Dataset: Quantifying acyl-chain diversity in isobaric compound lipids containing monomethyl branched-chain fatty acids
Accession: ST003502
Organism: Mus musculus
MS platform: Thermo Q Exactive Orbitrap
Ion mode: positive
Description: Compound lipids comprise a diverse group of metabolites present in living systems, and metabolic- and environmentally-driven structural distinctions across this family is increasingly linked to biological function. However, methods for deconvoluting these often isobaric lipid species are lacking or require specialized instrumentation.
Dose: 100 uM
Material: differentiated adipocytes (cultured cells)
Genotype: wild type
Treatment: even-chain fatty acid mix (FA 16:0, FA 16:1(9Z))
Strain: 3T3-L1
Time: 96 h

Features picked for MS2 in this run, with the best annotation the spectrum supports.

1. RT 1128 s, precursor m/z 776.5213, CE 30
**dominant, 60-100%** 635.5026 [C42H67O4+]
**major, 25-60%** 67.0541 [C5H7+],81.0697 [C6H9+],105.0695 [C8H9+],131.0856 [C10H11+]
**minor, 5-25%** 60.9742,79.0543 [C6H7+],83.0852 [C6H11+],91.0537 [C7H7+],92.0125,93.0696 [C7H9+],95.0851 [C7H11+],103.1166,119.0857 [C9H11+],121.1013 [C9H13+],184.0719 [C5H15NO4P+],185.0883,443.6811,472.7401,758.0361
Assignment: Composition C44H75NO8P+; not identified further. Class: Glycerophospholipids. Confidence 1.00.

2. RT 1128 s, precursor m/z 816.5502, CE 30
**dominant, 60-100%** 86.0960 [C5H12N+],146.9817 [C2H5NaO4P+],633.4850
**major, 25-60%** 92.0071,92.0129,107.1021,231.9621 [C4H4NNaO7P+],240.1660,330.3242,341.4043,466.8929,509.8669
**minor, 5-25%** 73.1034
Assignment: Tentative composition C45H80NNaO8P+.

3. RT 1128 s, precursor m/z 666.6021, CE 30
**dominant, 60-100%** 283.2618 [C18H35O2+],309.2771 [C20H37O2+]
**major, 25-60%** 92.0102
**minor, 5-25%** 69.0697 [C5H9+],83.0851 [C6H11+],88.1116,190.2398,273.3253,326.2202,372.0623,514.2309,579.7560,612.3515,666.6036 [C41H80NO5+ (precursor)]
Assignment: Precursor ion composition C41H80NO5+; no structure assigned.

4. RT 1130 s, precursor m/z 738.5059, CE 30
**dominant, 60-100%** 313.2737 [C19H37O3+],597.4851 [C39H65O4+]
**major, 25-60%** 57.0699 [C4H9+],71.0853 [C5H11+],81.0696 [C6H9+],95.0854 [C7H11+]
**minor, 5-25%** 55.0542 [C4H7+],67.0541 [C5H7+],69.0697 [C5H9+],79.0541 [C6H7+],83.0854 [C6H11+],85.1011 [C6H13+],91.0542 [C7H7+],92.0097,93.0697 [C7H9+],97.1008 [C7H13+],103.1192,105.0700 [C8H9+],107.0858 [C8H11+],109.1010 [C8H13+],117.0698 [C9H9+],119.0856 [C9H11+],121.1008 [C9H13+],123.1167 [C9H15+],129.0701 [C10H9+],131.0851 [C10H11+],135.1168 [C10H15+],143.0860 [C11H11+],145.1006 [C11H13+],159.1154,215.0966,272.2649,328.2661,367.7915,398.2604,432.6784
Assignment: PE 36:5, C41H72NO8P, [M+H]+; phosphatidylethanolamine by its class-specific fragments.

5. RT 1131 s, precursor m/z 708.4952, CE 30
**dominant, 60-100%** 67.0541 [C5H7+],91.0539 [C7H7+],92.0078,92.0138,93.0697 [C7H9+],252.2677 [C17H34N+],350.2443 [C17H37NO4P+],359.2576 [C23H35O3+]
**major, 25-60%** 79.0542 [C6H7+],81.0700 [C6H9+],95.0858 [C7H11+],105.0701 [C8H9+],107.0853 [C8H11+],117.0695 [C9H9+],127.8563,131.0849 [C10H11+],185.0770,360.2048,365.7991,526.3301
**minor, 5-25%** 57.0336 [C3H5O+],62.0420
Assignment: Composition C40H71NO7P+; not identified further. Class: Glycerophospholipids. Confidence 0.96.

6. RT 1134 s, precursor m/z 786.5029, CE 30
**dominant, 60-100%** 92.0109 [C3H3NNaO+],120.9660,164.0083 [C2H8NNaO4P+],645.4846
**minor, 5-25%** 154.0112 [C4H5NNaO4+],332.6877,339.7692,355.6602,695.2529,784.3356
Assignment: Lipid PE 38:6 (C43H74NO8P, [M+Na]+); chains and positions are not fixed. This ion alone may not settle the call. Confidence 0.91.

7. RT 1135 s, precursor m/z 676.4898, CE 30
**dominant, 60-100%** 535.4699 [C34H63O4+]
**major, 25-60%** 95.0851 [C7H11+]
**minor, 5-25%** 57.0698 [C4H9+],67.0539 [C5H7+],69.0699 [C5H9+],71.0854 [C5H11+],81.0698 [C6H9+],83.0850 [C6H11+],85.1009 [C6H13+],92.0079,97.1008 [C7H13+],109.1012 [C8H13+],121.1007 [C9H13+],184.0718,225.2227,311.2568 [C19H35O3+],403.3394 [C23H47O5+]
**trace, 0-5%** 62.0466
Assignment: Composition C36H71NO8P+; not identified further. Class: Glycerophospholipids. Confidence 1.00.

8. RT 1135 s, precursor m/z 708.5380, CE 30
**dominant, 60-100%** 102.1275 [C6H16N+],708.5373 [C39H75NNaO8+ (precursor)]
**minor, 5-25%** 79.0546 [C6H7+],81.0698 [C6H9+],88.1123 [C5H14N+],92.0081,92.0128,95.0855 [C7H11+],105.0690 [C8H9+],117.0699 [C9H9+],131.0857 [C10H11+],172.8110,184.0742 [C12H10NO+],209.1651,350.2466 [C24H32NO+],359.2567 [C23H35O3+],431.5190,524.9504,694.6823
Assignment: Lipid HexCer 33:1;O2 (C39H75NO8, [M+Na]+); chains and positions are not fixed. This ion alone may not settle the call. Confidence 0.91.
